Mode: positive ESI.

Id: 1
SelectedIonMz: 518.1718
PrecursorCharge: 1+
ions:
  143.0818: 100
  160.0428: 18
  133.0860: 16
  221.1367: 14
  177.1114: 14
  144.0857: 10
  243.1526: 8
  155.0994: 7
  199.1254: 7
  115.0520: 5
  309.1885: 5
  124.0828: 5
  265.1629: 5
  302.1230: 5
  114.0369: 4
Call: [M+H]+ of C23H27N5O7S: piperacillin, CCN1CCN(C(=O)NC(C(=O)NC2C(=O)N3C2SC(C)(C)C3C(=O)O)c2ccccc2)C(=O)C1=O, or an isomer much like it. Class: Carboxylic acids and derivatives. Observed at 5.0 min.
Candidates, with the chance of each: 0.42 piperacillin, CCN1CCN(C(=O)NC(C(=O)NC2C(=O)N3C2SC(C)(C)C3C(=O)O)c2ccccc2)C(=O)C1=O as [M+H]+; 0.05 CCN1CCN(C(=O)N2C(=O)C(C3NC(C(=O)O)C(C)(C)S3)NC(=O)C2c2ccccc2)C(=O)C1=O as [M+H]+; 0.03 CCN1CCN(C(=O)NC(C(=O)NC(C(=O)O)C2NC(C(=O)O)C(C)(C)S2)c2ccccc2)C(=O)C1=O as [M+H-H2O]+; 0.50 other
Annotated peaks: 114.0369: C5H8NS+; 133.0860: C6H13O3+; 143.0818: C6H11N2O2+; 160.0428: C6H10NO2S+; 177.1114: C8H17O4+; 199.1254: C10H19N2S+

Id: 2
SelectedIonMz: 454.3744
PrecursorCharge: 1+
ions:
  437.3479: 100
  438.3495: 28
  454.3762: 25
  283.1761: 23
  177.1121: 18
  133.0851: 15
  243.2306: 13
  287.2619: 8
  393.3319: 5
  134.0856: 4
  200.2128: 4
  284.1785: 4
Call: Ion C23H52NO7+, likely [M+NH4]+ of C23H48O7; structure open. Class: Organooxygen compounds. Observed at 8.3 min.
Candidates for C23H48O7 [M+NH4]+, with the chance of each: 0.50 CCCCCCCCCCCOCCOCCOCCOCCOCCOCCO; 0.50 other
Annotated peaks: 133.0851: C6H13O3+; 177.1121: C8H17O4+; 243.2306: C15H31O2+; 283.1761: C12H27O7+; 437.3479: C23H49O7+ (NH3 lost); 454.3762: precursor

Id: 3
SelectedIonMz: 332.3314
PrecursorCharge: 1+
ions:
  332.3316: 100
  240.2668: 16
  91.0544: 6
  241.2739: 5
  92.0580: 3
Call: [M]+ of C23H42N: Benzyl-dimethyl-tetradecylammonium, CCCCCCCCCCCCCC[N+](C)(C)Cc1ccccc1, or an isomer much like it. Class: Benzene and substituted derivatives. Observed at 8.5 min.
Candidates for C23H42N [M]+, with the chance of each: 0.97 Benzyl-dimethyl-tetradecylammonium, CCCCCCCCCCCCCC[N+](C)(C)Cc1ccccc1; 0.03 other
Annotated peaks: 91.0544: C7H7+; 240.2668: C16H34N+ (C7H8 lost); 332.3316: precursor

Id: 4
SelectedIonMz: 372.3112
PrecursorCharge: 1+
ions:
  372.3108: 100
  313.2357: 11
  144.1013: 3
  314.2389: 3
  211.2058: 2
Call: The ion is C21H42NO4+. Class: Fatty Acyls. Observed at 7.5 min.
Annotated peaks: 144.1013: C7H14NO2+; 211.2058: C14H27O+; 313.2357: C18H33O4+ (C3H9N lost); 372.3108: precursor

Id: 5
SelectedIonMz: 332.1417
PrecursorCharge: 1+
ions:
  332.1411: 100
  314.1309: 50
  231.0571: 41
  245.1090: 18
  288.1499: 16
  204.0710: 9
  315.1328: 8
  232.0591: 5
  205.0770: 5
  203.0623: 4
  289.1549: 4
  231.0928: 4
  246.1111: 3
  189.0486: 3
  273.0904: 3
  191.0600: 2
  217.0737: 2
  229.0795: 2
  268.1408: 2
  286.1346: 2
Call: Ion C17H19FN3O3+, likely [M+H]+ of C17H18FN3O3; structure open. Class: Quinolines and derivatives. Observed at 3.6 min.
Annotated peaks: 191.0600: C10H8FN2O+; 229.0795: C13H10FN2O+; 231.0571: C12H8FN2O2+; 273.0904: C16H14FO3+ (CH5N3 lost); 286.1346: C16H17FN3O+ (CH2O2 lost); 288.1499: C16H19FN3O+ (CO2 lost); 314.1309: C17H17FN3O2+ (H2O lost); 332.1411: precursor

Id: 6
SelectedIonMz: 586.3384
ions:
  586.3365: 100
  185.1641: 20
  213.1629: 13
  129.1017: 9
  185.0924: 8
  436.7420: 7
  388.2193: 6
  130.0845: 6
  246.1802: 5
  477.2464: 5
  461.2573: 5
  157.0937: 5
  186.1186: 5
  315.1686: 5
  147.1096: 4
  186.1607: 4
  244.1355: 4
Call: Not annotated. Observed at 3.0 min.

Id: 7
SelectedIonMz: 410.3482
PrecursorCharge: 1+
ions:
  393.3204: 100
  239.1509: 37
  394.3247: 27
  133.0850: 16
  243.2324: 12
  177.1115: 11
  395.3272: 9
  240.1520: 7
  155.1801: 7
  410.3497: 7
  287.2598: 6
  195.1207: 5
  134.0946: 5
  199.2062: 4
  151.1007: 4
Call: Ion C21H48NO6+, likely [M+NH4]+ of C21H44O6; structure open. Observed at 8.3 min.
Candidates for C21H44O6 [M+NH4]+, with the chance of each: 0.45 2-[2-[2-[2-(2-undecoxyethoxy)ethoxy]ethoxy]ethoxy]ethanol, CCCCCCCCCCCOCCOCCOCCOCCOCCO; 0.09 CC(C)CCCCCCCCOCCOCCOCCOCCOCCO; 0.07 CCC(C)CCCCCCCOCCOCCOCCOCCOCCO; 0.04 CCCCCCCC(C)CCOCCOCCOCCOCCOCCO; 0.35 other
Annotated peaks: 155.1801: C11H23+; 195.1207: C8H19O5+; 199.2062: C13H27O+; 239.1509: C10H23O6+; 393.3204: C21H45O6+ (NH3 lost); 410.3497: precursor

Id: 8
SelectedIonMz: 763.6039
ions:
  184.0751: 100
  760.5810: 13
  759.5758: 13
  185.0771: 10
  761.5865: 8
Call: Not annotated. Observed at 10.8 min.

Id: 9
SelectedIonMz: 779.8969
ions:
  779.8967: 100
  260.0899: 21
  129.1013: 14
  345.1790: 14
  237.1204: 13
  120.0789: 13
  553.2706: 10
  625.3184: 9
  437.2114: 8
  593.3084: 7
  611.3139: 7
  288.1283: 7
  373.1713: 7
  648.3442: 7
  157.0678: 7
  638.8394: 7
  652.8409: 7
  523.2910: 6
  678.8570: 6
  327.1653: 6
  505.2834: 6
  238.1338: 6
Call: Unassigned. Observed at 4.1 min.

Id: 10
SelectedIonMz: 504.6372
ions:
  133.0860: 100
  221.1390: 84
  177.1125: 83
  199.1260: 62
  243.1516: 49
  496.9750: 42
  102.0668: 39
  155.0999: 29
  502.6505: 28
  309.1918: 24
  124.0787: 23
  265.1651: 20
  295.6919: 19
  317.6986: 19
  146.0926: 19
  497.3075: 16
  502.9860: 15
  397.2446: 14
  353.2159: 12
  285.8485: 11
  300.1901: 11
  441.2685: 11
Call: No confident match or formula. Observed at 4.9 min.

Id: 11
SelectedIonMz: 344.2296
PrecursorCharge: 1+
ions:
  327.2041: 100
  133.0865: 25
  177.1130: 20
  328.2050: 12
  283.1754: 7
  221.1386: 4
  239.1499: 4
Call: Best structure, with high confidence: heptaethylene glycol, OCCOCCOCCOCCOCCOCCOCCO (C14H30O8, [M+NH4]+). Class: Organooxygen compounds. Observed at 3.3 min.
Candidates for C14H30O8 [M+NH4]+, with the chance of each: 0.96 heptaethylene glycol, OCCOCCOCCOCCOCCOCCOCCO; 0.04 other
Annotated peaks: 133.0865: C6H13O3+; 177.1130: C8H17O4+; 239.1499: C10H23O6+; 283.1754: C12H27O7+ (C2H7NO lost); 327.2041: C14H31O8+ (NH3 lost)

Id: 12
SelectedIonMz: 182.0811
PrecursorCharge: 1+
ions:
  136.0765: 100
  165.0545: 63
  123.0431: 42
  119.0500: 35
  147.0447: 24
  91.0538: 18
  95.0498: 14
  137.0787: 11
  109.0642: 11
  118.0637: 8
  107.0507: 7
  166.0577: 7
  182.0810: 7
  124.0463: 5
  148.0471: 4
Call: The ion is C9H12NO3+. Observed at 0.5 min.
Annotated peaks: 91.0538: C7H7+ (C2H5NO3 lost); 95.0498: C6H7O+ (C3H5NO2 lost); 107.0507: C7H7O+ (C2H5NO2 lost); 109.0642: C7H9O+ (C2H3NO2 lost); 118.0637: C8H8N+ (CH2O2 + H2O lost); 119.0500: C8H7O+ (CH5NO2 lost); 123.0431: C7H7O2+ (C2H5NO lost); 136.0765: C8H10NO+ (CH2O2 lost); 147.0447: C9H7O2+ (H2O + NH3 lost); 165.0545: C9H9O3+ (NH3 lost); 182.0810: precursor

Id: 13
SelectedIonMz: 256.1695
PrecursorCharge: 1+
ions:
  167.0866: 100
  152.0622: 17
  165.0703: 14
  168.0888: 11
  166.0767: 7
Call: The ion is C17H22NO+. Class: Benzene and substituted derivatives. Observed at 4.9 min.
Annotated peaks: 167.0866: C13H11+ (C4H11NO lost)

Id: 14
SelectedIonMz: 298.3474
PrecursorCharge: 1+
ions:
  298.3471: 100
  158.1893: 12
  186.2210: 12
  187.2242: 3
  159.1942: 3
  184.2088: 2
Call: The ion is C20H44N+. Class: Organonitrogen compounds. Observed at 8.2 min.
Annotated peaks: 158.1893: C10H24N+; 186.2210: C12H28N+; 298.3471: precursor

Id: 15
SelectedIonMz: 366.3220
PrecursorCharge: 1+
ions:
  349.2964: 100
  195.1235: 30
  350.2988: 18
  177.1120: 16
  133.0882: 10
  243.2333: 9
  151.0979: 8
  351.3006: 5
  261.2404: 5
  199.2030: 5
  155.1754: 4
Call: Ion C19H44NO5+, likely [M+NH4]+ of C19H40O5; structure open. Class: Organooxygen compounds. Observed at 8.4 min.
Candidates for C19H40O5 [M+NH4]+, with the chance of each: 0.16 2-[2-[2-(2-undecoxyethoxy)ethoxy]ethoxy]ethanol, CCCCCCCCCCCOCCOCCOCCOCCO; 0.06 2-[2-[2-[2-(9-methyldecoxy)ethoxy]ethoxy]ethoxy]ethanol, CC(C)CCCCCCCCOCCOCCOCCOCCO; 0.04 2-[2-[2-[2-(8-methyldecoxy)ethoxy]ethoxy]ethoxy]ethanol, CCC(C)CCCCCCCOCCOCCOCCOCCO; 0.74 other
Annotated peaks: 151.0979: C6H15O4+; 195.1235: C8H19O5+; 261.2404: C15H33O3+; 349.2964: C19H41O5+ (NH3 lost)

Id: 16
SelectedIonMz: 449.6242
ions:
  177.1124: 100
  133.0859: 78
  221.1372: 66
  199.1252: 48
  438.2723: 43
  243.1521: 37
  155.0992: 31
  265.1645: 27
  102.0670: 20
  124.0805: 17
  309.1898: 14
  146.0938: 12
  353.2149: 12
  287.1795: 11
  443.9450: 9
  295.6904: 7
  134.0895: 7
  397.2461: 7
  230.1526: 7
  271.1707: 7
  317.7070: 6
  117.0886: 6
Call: No confident match or formula. Observed at 4.8 min.

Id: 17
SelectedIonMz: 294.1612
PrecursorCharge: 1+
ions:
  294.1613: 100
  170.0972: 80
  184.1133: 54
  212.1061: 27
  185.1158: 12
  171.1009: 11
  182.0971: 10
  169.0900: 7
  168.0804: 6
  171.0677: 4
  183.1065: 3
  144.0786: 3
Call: Putatively ondansetron (C18H19N3O, [M+H]+): Cc1nccn1CC1CCc2c(c3ccccc3n2C)C1=O. Observed at 4.2 min.
Annotated peaks: 168.0804: C12H10N+; 170.0972: C12H12N+; 182.0971: C13H12N+; 184.1133: C13H14N+; 212.1061: C14H14NO+ (C4H6N2 lost); 294.1613: precursor

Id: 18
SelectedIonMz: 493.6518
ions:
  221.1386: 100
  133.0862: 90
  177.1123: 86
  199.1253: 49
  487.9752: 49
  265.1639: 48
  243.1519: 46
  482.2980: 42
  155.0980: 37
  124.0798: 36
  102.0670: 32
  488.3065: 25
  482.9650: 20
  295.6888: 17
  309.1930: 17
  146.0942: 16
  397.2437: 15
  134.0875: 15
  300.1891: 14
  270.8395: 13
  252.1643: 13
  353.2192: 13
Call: No confident match or formula. Observed at 4.9 min.

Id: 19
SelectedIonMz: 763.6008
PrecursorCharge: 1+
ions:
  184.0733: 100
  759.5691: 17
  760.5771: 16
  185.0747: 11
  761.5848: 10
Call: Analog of PC 32:0; mass difference +29.0265, +CH3N. So [M+H]+ of C41H83N2O8P. Observed at 10.2 min.

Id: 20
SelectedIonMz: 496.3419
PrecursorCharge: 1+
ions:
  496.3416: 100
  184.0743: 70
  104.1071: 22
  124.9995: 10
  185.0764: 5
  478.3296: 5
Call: [M+H]+ of LPC 16:0, C24H50NO7P (rule-based lipid annotation). Observed at 7.7 min.
Annotated peaks: 104.1071: C5H14NO+; 478.3296: C24H49NO6P+ (H2O lost); 496.3416: precursor

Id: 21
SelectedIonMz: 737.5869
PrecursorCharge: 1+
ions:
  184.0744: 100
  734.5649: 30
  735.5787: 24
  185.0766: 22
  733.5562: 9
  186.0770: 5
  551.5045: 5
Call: The ion is C39H82N2O8P+. Observed at 10.5 min.
Annotated peaks: 551.5045: C35H67O4+

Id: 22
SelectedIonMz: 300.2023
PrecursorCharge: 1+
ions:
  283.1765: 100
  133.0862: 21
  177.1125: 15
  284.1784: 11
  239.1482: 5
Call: Best structure, with high confidence: Hexaethylene glycol, OCCOCCOCCOCCOCCOCCO (C12H26O7, [M+NH4]+). Class: Organooxygen compounds. Observed at 3.0 min.
Candidates for C12H26O7 [M+NH4]+, with the chance of each: 0.96 Hexaethylene glycol, OCCOCCOCCOCCOCCOCCO; 0.04 other
Annotated peaks: 133.0862: C6H13O3+; 239.1482: C10H23O6+ (C2H7NO lost); 283.1765: C12H27O7+ (NH3 lost)

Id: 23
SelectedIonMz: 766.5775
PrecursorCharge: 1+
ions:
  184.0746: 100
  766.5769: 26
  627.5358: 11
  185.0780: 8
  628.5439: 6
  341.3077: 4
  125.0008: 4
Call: [M+H]+ of PC O-36:5, C44H80NO7P (rule-based lipid annotation). Observed at 10.7 min.
Annotated peaks: 627.5358: C41H71O4+; 628.5439: C37H75NO4P+; 766.5769: precursor

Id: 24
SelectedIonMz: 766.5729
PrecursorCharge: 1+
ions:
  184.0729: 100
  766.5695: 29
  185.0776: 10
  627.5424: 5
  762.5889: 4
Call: The ion is C44H81NO7P+. Class: Glycerophospholipids. Observed at 10.2 min.

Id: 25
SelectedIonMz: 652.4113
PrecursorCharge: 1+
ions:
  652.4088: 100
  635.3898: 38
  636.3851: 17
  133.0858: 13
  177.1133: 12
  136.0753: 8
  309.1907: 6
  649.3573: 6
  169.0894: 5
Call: The ion is C28H62NO15+. Class: Organooxygen compounds. Observed at 4.1 min.
Annotated peaks: 133.0858: C6H13O3+; 177.1133: C8H17O4+; 309.1907: C14H29O7+; 635.3898: C28H59O15+ (NH3 lost); 636.3851: C27H58NO15+ (CH4 lost); 652.4088: precursor

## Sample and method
Organism: Homo sapiens
Acquired on: maXis
Sample metadata: extract: ethyl acetate:methanol:water 2:2:1; material: lung tissue; clinical group: cystic fibrosis
Study: Cystic Fibrosis Human lung tissue
Repository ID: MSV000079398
